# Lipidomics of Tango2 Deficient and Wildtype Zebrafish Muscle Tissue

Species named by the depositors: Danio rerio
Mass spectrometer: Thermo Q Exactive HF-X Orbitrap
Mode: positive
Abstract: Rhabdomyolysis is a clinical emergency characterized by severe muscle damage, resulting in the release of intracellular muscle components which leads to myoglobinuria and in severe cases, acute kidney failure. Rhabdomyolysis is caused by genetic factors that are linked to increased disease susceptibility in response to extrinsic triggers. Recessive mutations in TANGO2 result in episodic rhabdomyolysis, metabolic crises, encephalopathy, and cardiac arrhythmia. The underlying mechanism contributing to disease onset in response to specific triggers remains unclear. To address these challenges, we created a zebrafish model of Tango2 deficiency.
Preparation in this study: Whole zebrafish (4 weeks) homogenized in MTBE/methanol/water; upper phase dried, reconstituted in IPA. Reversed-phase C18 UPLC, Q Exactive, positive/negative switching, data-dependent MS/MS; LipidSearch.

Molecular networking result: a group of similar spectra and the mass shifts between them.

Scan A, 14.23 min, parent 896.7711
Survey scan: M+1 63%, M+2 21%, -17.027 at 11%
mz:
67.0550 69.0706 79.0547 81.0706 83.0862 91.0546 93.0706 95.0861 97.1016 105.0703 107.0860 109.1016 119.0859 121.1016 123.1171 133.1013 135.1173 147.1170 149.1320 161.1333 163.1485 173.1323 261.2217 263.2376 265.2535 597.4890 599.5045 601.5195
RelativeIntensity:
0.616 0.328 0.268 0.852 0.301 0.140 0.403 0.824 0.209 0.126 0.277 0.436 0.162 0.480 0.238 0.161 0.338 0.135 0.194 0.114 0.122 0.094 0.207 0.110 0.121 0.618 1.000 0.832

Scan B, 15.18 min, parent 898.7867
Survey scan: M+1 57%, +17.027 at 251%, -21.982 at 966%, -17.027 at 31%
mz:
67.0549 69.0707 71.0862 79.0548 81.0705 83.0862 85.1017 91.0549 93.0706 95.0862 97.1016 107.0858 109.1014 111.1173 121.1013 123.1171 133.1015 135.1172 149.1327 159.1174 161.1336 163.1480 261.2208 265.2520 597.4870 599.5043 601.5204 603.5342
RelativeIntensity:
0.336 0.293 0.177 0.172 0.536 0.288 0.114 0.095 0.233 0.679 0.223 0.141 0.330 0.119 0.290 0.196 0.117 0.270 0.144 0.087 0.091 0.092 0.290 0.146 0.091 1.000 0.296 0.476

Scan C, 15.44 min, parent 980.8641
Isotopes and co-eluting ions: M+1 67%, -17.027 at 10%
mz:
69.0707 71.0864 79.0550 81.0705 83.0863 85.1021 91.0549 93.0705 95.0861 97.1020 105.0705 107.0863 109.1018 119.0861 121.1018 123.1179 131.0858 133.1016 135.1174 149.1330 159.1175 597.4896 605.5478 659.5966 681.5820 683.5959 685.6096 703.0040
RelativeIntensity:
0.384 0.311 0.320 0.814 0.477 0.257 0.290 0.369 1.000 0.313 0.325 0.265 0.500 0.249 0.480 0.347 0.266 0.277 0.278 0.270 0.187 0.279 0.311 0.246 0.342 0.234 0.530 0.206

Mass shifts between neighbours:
B vs A: delta m/z 2.0157, +H2
C vs B: delta m/z 82.0774, +C6H10

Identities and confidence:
B: Ion formula probably C57H104NO6+.
A: Fragment formulas: 599.5045 C39H67O4+, 81.0706 C6H9+. Lipid: TG 54:6 (C57H98O6, [M+NH4]+). Sum composition; the individual chains are not resolved.
C: Ion formula probably C63H114NO6+.
